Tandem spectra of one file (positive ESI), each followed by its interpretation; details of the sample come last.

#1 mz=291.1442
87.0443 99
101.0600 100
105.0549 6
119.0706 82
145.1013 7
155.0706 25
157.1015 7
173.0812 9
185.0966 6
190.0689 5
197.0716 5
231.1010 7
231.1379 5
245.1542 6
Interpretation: Ion C13H23O7+, likely [M+H]+ of C13H22O7; structure open. (p = 0.98). It comes off at 6.2 min.
Peak formulas, by exact mass: 87.0443 = C4H7O2+; 101.0600 = C5H9O2+; 105.0549 = C4H9O3+; 119.0706 = C5H11O3+; 145.1013 = C11H13+; 155.0706 = C8H11O3+; 157.1015 = C12H13+; 173.0812 = C8H13O4+

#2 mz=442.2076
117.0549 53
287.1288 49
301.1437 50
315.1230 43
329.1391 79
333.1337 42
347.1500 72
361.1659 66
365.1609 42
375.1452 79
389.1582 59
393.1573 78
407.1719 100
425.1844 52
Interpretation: Ion C21H32NO9+, likely [M+NH4]+ of C21H28O9; structure open. (p = 0.97). It comes off at 6.3 min.
Peak formulas, by exact mass: 117.0549 = C5H9O3+; 301.1437 = C18H21O4+; 315.1230 = C18H19O5+; 329.1391 = C19H21O5+; 333.1337 = C18H21O6+; 347.1500 = C19H23O6+ (C2H9NO3 lost); 361.1659 = C20H25O6+ (CH7NO3 lost); 365.1609 = C19H25O7+ (C2H7NO2 lost); 375.1452 = C20H23O7+ (CH9NO2 lost); 407.1719 = C21H27O8+ (H2O + NH3 lost)

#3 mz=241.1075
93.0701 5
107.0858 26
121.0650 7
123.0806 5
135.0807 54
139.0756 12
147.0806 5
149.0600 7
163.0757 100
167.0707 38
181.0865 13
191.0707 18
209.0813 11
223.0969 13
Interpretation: Composition C12H17O5+; not identified further. (p = 1.00). It comes off at 6.3 min.
Peak formulas, by exact mass: 93.0701 = C7H9+; 107.0858 = C8H11+; 121.0650 = C8H9O+; 123.0806 = C8H11O+; 135.0807 = C9H11O+; 139.0756 = C8H11O2+; 147.0806 = C10H11O+ (C2H6O4 lost); 149.0600 = C9H9O2+ (C3H8O3 lost); 163.0757 = C10H11O2+ (C2H6O3 lost); 167.0707 = C9H11O3+ (C3H6O2 lost); 181.0865 = C10H13O3+ (C2H4O2 lost); 191.0707 = C11H11O3+ (CH6O2 lost); 209.0813 = C11H13O4+ (CH4O lost); 223.0969 = C12H15O4+ (H2O lost)

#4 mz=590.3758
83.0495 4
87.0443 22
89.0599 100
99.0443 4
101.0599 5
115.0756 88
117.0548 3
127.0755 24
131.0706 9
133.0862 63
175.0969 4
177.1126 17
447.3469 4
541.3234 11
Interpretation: Ion C26H56NO13+, likely [M+NH4]+ of C26H52O13; structure open. Likely class: Organooxygen compounds. (p = 0.98). It comes off at 6.3 min.
Ranked candidates for C26H52O13 [M+NH4]+: C=COCCOCCOCCOCCOCCOCCOCCOCCOCCOCCOCCOCCO 25%; C=CCOCC(O)COCCOCCOCCOCCOCCOCCOCCOCCOCCOCCO 4%; not listed 71%
Peak formulas, by exact mass: 87.0443 = C4H7O2+; 89.0599 = C4H9O2+; 101.0599 = C5H9O2+; 115.0756 = C6H11O2+; 127.0755 = C7H11O2+; 131.0706 = C6H11O3+; 133.0862 = C6H13O3+; 177.1126 = C8H17O4+; 541.3234 = C25H49O12+ (CH7NO lost)

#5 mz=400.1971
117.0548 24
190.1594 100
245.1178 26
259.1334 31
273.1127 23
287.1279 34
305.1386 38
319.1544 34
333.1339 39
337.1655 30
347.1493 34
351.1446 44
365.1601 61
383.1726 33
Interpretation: Composition C19H30NO8+; not identified further. (p = 1.00). It comes off at 6.3 min.
Peak formulas, by exact mass: 117.0548 = C5H9O3+; 190.1594 = C13H20N+; 259.1334 = C16H19O3+; 273.1127 = C16H17O4+; 287.1279 = C17H19O4+; 305.1386 = C17H21O5+ (C2H9NO3 lost); 319.1544 = C18H23O5+ (CH7NO3 lost); 333.1339 = C18H21O6+ (CH9NO2 lost); 337.1655 = C18H25O6+ (CH5NO2 lost); 347.1493 = C19H23O6+ (2 H2O + NH3 lost); 351.1446 = C18H23O7+ (CH7NO lost); 365.1601 = C19H25O7+ (H2O + NH3 lost)

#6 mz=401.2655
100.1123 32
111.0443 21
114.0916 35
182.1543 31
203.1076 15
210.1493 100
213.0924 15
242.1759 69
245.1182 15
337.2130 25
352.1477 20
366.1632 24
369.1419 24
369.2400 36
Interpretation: Ion C20H37N2O6+, likely [M+H]+ of C20H36N2O6; structure open. Likely class: Fatty Acyls. (p = 0.92). It comes off at 6.3 min.
Peak formulas, by exact mass: 100.1123 = C6H14N+; 111.0443 = C6H7O2+; 114.0916 = C6H12NO+; 182.1543 = C11H20NO+; 203.1076 = C13H15O2+; 210.1493 = C12H20NO2+; 242.1759 = C13H24NO3+; 337.2130 = C18H29N2O4+ (C2H8O2 lost); 369.2400 = C19H33N2O5+ (CH4O lost)

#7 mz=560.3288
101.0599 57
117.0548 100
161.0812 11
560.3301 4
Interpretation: Ion C24H50NO13+, likely [M+NH4]+ of C24H46O13; structure open. Likely class: Carboxylic acids and derivatives. (p = 0.99). It comes off at 6.4 min.
Ranked candidates for C24H46O13 [M+NH4]+: CCOC(=O)CCOCCOCCOCCOCCOCCOCCOCCOCCOCC(=O)OC 10%; COC(=O)CCCOCCOCCOCCOCCOCCOCCOCCOCCOCC(=O)OC (in silico) 4%; COC(=O)COCCOCCOCCOCCOCCOCCOCCOCCOCCOCC(C)=O (in silico) 3%; not listed 83%
Peak formulas, by exact mass: 101.0599 = C5H9O2+; 117.0548 = C5H9O3+; 161.0812 = C7H13O4+; 560.3301 = C24H50NO13+ precursor

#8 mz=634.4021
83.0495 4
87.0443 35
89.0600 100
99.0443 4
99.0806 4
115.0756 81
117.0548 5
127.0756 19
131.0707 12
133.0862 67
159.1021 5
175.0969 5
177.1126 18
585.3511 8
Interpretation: Ion C28H60NO14+, likely [M+NH4]+ of C28H56O14; structure open. (p = 0.96). It comes off at 6.4 min.
Peak formulas, by exact mass: 87.0443 = C4H7O2+; 89.0600 = C4H9O2+; 99.0443 = C5H7O2+; 115.0756 = C6H11O2+; 117.0548 = C5H9O3+; 127.0756 = C7H11O2+; 131.0707 = C6H11O3+; 133.0862 = C6H13O3+; 159.1021 = C8H15O3+; 175.0969 = C8H15O4+; 177.1126 = C8H17O4+

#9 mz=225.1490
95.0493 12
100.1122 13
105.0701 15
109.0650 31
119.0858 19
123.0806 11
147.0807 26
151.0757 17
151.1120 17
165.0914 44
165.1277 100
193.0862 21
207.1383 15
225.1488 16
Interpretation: Composition C13H21O3+; not identified further. (p = 1.00). It comes off at 6.4 min.
Peak formulas, by exact mass: 95.0493 = C6H7O+; 105.0701 = C8H9+; 109.0650 = C7H9O+; 119.0858 = C9H11+; 123.0806 = C8H11O+; 147.0807 = C10H11O+ (C3H10O2 lost); 151.0757 = C9H11O2+ (C4H10O lost); 151.1120 = C10H15O+ (C3H6O2 lost); 165.0914 = C10H13O2+ (C3H8O lost); 165.1277 = C11H17O+ (C2H4O2 lost); 207.1383 = C13H19O2+ (H2O lost); 225.1488 = C13H21O3+ precursor

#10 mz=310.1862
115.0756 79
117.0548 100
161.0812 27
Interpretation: Ion formula probably C13H28NO7+. (p = 0.81). It comes off at 6.4 min.
Peak formulas, by exact mass: 115.0756 = C6H11O2+; 117.0548 = C5H9O3+; 161.0812 = C7H13O4+

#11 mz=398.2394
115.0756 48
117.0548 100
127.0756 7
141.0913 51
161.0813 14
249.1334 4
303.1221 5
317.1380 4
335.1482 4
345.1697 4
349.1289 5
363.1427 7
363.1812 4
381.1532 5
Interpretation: Ion C17H36NO9+, likely [M+NH4]+ of C17H32O9; structure open. Likely class: Carboxylic acids and derivatives. (p = 0.95). It comes off at 6.4 min.
Peak formulas, by exact mass: 115.0756 = C6H11O2+; 117.0548 = C5H9O3+; 127.0756 = C7H11O2+; 141.0913 = C8H13O2+; 161.0813 = C7H13O4+

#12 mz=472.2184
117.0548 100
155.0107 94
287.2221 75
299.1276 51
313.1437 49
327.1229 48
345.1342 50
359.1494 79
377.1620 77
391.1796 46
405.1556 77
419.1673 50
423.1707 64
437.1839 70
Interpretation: Composition C22H34NO10+; not identified further. (p = 0.99). It comes off at 6.4 min.
Peak formulas, by exact mass: 117.0548 = C5H9O3+; 287.2221 = C16H31O4+; 313.1437 = C19H21O4+; 327.1229 = C19H19O5+; 345.1342 = C19H21O6+; 359.1494 = C20H23O6+; 405.1556 = C21H25O8+ (CH9NO2 lost)

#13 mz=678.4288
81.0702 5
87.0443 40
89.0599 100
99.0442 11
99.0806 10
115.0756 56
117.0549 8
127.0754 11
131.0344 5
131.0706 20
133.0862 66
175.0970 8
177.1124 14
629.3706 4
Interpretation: Ion C30H64NO15+, likely [M+NH4]+ of C30H60O15; structure open. (p = 0.96). It comes off at 6.5 min.
Peak formulas, by exact mass: 81.0702 = C6H9+; 87.0443 = C4H7O2+; 89.0599 = C4H9O2+; 99.0442 = C5H7O2+; 99.0806 = C6H11O+; 115.0756 = C6H11O2+; 117.0549 = C5H9O3+; 127.0754 = C7H11O2+; 131.0344 = C5H7O4+; 131.0706 = C6H11O3+; 133.0862 = C6H13O3+; 175.0970 = C8H15O4+; 177.1124 = C8H17O4+

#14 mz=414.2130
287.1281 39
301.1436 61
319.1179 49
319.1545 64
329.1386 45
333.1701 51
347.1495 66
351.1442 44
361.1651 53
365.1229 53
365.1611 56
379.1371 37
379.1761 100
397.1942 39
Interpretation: Ion C20H32NO8+, likely [M+NH4]+ of C20H28O8; structure open. (p = 0.99). It comes off at 6.5 min.
Peak formulas, by exact mass: 287.1281 = C17H19O4+; 301.1436 = C18H21O4+; 319.1179 = C17H19O6+ (C3H13NO2 lost); 319.1545 = C18H23O5+ (C2H9NO3 lost); 329.1386 = C19H21O5+ (CH11NO3 lost); 333.1701 = C19H25O5+ (CH7NO3 lost); 347.1495 = C19H23O6+ (CH9NO2 lost); 351.1442 = C18H23O7+ (C2H9NO lost); 361.1651 = C20H25O6+ (2 H2O + NH3 lost); 365.1611 = C19H25O7+ (CH7NO lost); 379.1761 = C20H27O7+ (H2O + NH3 lost)

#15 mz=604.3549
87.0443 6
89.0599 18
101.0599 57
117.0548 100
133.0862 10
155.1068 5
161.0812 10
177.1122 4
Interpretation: Ion C26H54NO14+, likely [M+NH4]+ of C26H50O14; structure open. (p = 0.94). It comes off at 6.5 min.
Ranked candidates for C26H50O14 [M+NH4]+: COC(=O)CCOCCOCCOCCOCCOCCOCCOCCOCCOCCOCCC(=O)OC 12%; CCOC(=O)CCOCCOCCOCCOCCOCCOCCOCCOCCOCCOCC(=O)OC 9%; COC(=O)COCCOCCOCCOCCOCCOCCOCCOCCOCCOCCOCC1CO1 (in silico) 3%; not listed 76%
Peak formulas, by exact mass: 87.0443 = C4H7O2+; 89.0599 = C4H9O2+; 101.0599 = C5H9O2+; 117.0548 = C5H9O3+; 133.0862 = C6H13O3+; 155.1068 = C9H15O2+; 161.0812 = C7H13O4+

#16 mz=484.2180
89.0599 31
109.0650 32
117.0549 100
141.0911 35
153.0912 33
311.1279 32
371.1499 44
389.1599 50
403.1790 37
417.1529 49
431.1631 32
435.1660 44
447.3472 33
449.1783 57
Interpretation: Ion C23H34NO10+, likely [M+NH4]+ of C23H30O10; structure open. (p = 0.97). It comes off at 6.5 min.
Peak formulas, by exact mass: 89.0599 = C4H9O2+; 109.0650 = C7H9O+; 117.0549 = C5H9O3+; 141.0911 = C8H13O2+; 153.0912 = C9H13O2+; 371.1499 = C21H23O6+; 389.1599 = C21H25O7+ (C2H9NO3 lost); 435.1660 = C22H27O9+ (CH7NO lost)

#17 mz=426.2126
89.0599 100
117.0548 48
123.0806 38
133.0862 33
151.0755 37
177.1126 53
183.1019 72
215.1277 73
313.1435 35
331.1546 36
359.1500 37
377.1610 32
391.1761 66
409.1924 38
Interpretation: Ion C21H32NO8+, likely [M+NH4]+ of C21H28O8; structure open. (p = 0.97). It comes off at 6.5 min.
Peak formulas, by exact mass: 89.0599 = C4H9O2+; 117.0548 = C5H9O3+; 123.0806 = C8H11O+; 133.0862 = C6H13O3+; 151.0755 = C9H11O2+; 177.1126 = C8H17O4+; 183.1019 = C10H15O3+; 215.1277 = C11H19O4+; 313.1435 = C19H21O4+; 331.1546 = C19H23O5+ (C2H9NO3 lost); 359.1500 = C20H23O6+ (CH9NO2 lost); 377.1610 = C20H25O7+ (CH7NO lost); 391.1761 = C21H27O7+ (H2O + NH3 lost)

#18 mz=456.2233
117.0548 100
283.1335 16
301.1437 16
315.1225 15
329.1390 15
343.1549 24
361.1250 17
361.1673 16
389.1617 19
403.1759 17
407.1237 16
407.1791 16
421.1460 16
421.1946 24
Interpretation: Ion C22H34NO9+, likely [M+NH4]+ of C22H30O9; structure open. (p = 0.94). It comes off at 6.5 min.
Peak formulas, by exact mass: 117.0548 = C5H9O3+; 329.1390 = C19H21O5+; 343.1549 = C20H23O5+; 403.1759 = C22H27O7+ (2 H2O + NH3 lost)

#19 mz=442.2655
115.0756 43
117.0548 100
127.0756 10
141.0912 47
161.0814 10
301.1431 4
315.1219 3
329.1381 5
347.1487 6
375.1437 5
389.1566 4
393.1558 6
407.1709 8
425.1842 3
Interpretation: Ion C19H40NO10+, likely [M+NH4]+ of C19H36O10; structure open. Likely class: Carboxylic acids and derivatives. (p = 0.90). It comes off at 6.6 min.
Peak formulas, by exact mass: 115.0756 = C6H11O2+; 117.0548 = C5H9O3+; 127.0756 = C7H11O2+; 141.0912 = C8H13O2+; 161.0814 = C7H13O4+

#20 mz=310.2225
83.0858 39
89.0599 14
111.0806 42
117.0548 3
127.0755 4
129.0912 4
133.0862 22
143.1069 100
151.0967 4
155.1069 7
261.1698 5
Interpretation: Ion C14H32NO6+, likely [M+NH4]+ of C14H28O6; structure open. (p = 0.98). It comes off at 6.6 min.
Peak formulas, by exact mass: 83.0858 = C6H11+; 89.0599 = C4H9O2+; 111.0806 = C7H11O+; 129.0912 = C7H13O2+; 133.0862 = C6H13O3+; 143.1069 = C8H15O2+; 151.0967 = C6H15O4+; 155.1069 = C9H15O2+; 261.1698 = C13H25O5+ (CH7NO lost)

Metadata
Source given for the study: environmental samples
Acquired on: Q Exactive
Sample: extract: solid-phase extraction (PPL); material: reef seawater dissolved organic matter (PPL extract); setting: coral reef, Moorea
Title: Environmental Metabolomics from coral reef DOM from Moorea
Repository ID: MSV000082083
